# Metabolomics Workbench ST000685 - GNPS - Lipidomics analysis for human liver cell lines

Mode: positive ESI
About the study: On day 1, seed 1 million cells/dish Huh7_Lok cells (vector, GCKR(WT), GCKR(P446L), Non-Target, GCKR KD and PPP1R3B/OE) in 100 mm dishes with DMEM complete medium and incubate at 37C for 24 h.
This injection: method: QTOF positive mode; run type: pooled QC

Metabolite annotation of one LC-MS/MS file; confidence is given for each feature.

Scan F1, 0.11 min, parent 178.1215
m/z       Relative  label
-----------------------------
58.067    8
59.076    2
65.039    2         C5H5+
88.026    2
91.055    43        C7H7+ (C4H9NO lost)
98.974    2
119.049   34        C8H7O+ (C3H9N lost)
135.099   4
137.066   3
178.122   100       precursor
Interpretation: The ion is C11H16NO+.

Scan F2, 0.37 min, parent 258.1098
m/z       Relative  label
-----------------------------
60.082    2         C3H10N+
82.947    3
86.097    8         C5H12N+
104.107   54        C5H14NO+
116.890   6
125.001   20        C2H6O4P+
156.928   4
184.070   11
200.863   5
258.110   100       precursor
Interpretation: Neutral formula C8H20NO6P ([M+H]+); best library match Glycero-3-phosphocholine, SMILES C[N+](C)(C)CCOP(=O)([O-])OCC(O)CO. Class: Glycerophospholipids.

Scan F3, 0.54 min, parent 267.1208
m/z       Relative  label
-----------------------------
61.029    6         C2H5O2+
69.036    19
83.049    8         C5H7O+
85.029    8         C4H5O2+
91.056    7
93.071    23        C7H9+
105.069   4
111.044   4         C6H7O2+
121.065   100       C8H9O+
129.055   10        C6H9O3+
147.065   42        C6H11O4+
235.169   5
249.184   5
267.121   68        precursor
Interpretation: The ion is C14H19O5+.
Structure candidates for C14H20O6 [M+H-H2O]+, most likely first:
  0.06 Cc1ccc(C2OC(CO)C(O)C(C(O)CO)O2)cc1
  0.06 Cc1ccc(C2OCC(O)C(C(O)C(O)CO)O2)cc1
  0.88 something else

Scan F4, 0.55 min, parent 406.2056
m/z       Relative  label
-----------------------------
105.070   3         C8H9+
106.072   2
119.060   6         C7H7N2+
121.064   3
122.069   2
195.090   13        C13H11N2+
212.118   56        C13H14N3+
220.085   2
313.144   6         C20H17N4+ (C6H7N lost)
389.186   18
406.202   100       precursor
Interpretation: The ion is C26H24N5+. Likely class: Benzene and substituted derivatives.

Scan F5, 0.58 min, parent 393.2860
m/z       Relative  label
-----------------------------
209.128   7         C11H17N2O2+
218.128   3
275.175   6         C16H23N2O2+
292.202   10        C16H26N3O2+
293.186   11        C16H25N2O3+
302.186   15
358.248   4
375.055   3
376.259   100       C21H34N3O3+ (NH3 lost)
393.286   7         precursor
Interpretation: The ion is C21H37N4O3+. Likely class: Benzene and substituted derivatives.

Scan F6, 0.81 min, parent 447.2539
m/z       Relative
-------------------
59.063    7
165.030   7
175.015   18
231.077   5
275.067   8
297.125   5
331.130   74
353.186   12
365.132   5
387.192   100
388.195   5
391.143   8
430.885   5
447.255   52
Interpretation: Unassigned.

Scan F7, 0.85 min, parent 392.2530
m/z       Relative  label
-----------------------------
57.072    5
149.022   2         C8H5O3+
207.112   9         C11H15N2O2+
224.139   6         C11H18N3O2+
290.185   2
308.196   50        C16H26N3O3+ (C5H8O lost)
374.243   36        C21H32N3O3+ (H2O lost)
376.257   2
392.254   100       precursor
Interpretation: C21H34N3O4+; most likely C21H33N3O4 as [M+H]+. No structure assigned. Likely class: Benzene and substituted derivatives.
Structure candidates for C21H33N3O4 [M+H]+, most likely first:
  0.04 CC(C)(C)C(=O)Nc1cc(NC(=O)C(C)(C)C)c(O)c(NC(=O)C(C)(C)C)c1 (in silico)
  0.04 CC(C)CC(=O)Nc1cc(NC(=O)CC(C)C)c(O)c(NC(=O)CC(C)C)c1 (in silico)
  0.03 CCCCC(=O)Nc1cc(NC(=O)CCCC)c(O)c(NC(=O)CCCC)c1 (in silico)
  0.89 something else

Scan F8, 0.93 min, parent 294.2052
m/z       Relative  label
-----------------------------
57.072    7
133.102   6         C10H13+
137.060   5         C8H9O2+
149.021   8
161.096   71        C11H13O+
165.053   14
175.112   10        C12H15O+
179.108   11
203.107   37
221.117   100       C13H17O3+ (C4H11N lost)
238.148   6
277.181   37        C17H25O3+ (NH3 lost)
277.241   6
294.206   37        precursor
Interpretation: Best ion formula, uncertain: C17H28NO3+.

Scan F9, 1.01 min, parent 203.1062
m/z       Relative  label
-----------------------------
101.011   17
115.055   7         C9H7+ (C4H8O2 lost)
128.060   8
141.070   8         C11H9+ (C2H6O2 lost)
143.056   8
145.064   15        C10H9O+ (C3H6O lost)
146.072   13
161.069   7
161.096   45        C11H13O+ (C2H2O lost)
169.064   8         C12H9O+ (CH6O lost)
170.072   14
174.068   7
185.094   24
203.106   100       precursor
Interpretation: The ion is C13H15O2+.

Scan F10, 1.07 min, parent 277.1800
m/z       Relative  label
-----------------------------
131.083   14
147.081   12        C10H11O+
157.020   15
159.079   13
159.117   18        C12H15+
161.095   17        C11H13O+
177.092   13        C11H13O2+
183.118   12        C14H15+ (C3H10O3 lost)
193.064   8
217.160   9         C15H21O+ (C2H4O2 lost)
221.116   12        C13H17O3+ (C4H8 lost)
235.168   24        C15H23O2+ (C2H2O lost)
235.188   10
277.179   100       precursor
Interpretation: The ion is C17H25O3+.

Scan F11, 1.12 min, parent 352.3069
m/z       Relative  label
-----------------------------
71.087    3
74.097    21
89.060    5
133.086   9
177.112   4
195.122   23        C8H19O5+
320.234   4
335.280   100       C18H39O5+ (NH3 lost)
Interpretation: The ion is C18H42NO5+. Likely class: Organooxygen compounds.

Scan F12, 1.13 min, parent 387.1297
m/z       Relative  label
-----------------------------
121.052   11
124.075   16        C7H10NO+
138.055   10        C7H8NO2+
150.054   6         C8H8NO2+
152.057   13
167.044   96        C7H7N2O3+
168.052   46
169.060   33        C7H9N2O3+
175.014   7
264.061   84        C11H10N3O5+
327.080   5
331.131   18        C17H19N2O5+ (CN2O lost)
369.115   6
387.130   100       precursor
Interpretation: C18H19N4O6+; most likely C18H18N4O6 as [M+H]+. No structure assigned.
Structure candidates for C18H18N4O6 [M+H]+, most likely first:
  0.49 COc1cc([N+](=O)[O-])ccc1N=NC(C(C)=O)C(=O)Nc1ccccc1OC
  0.18 COc1ccc(N=NC(C(C)=O)C(=O)Nc2ccccc2OC)c([N+](=O)[O-])c1
  0.33 something else
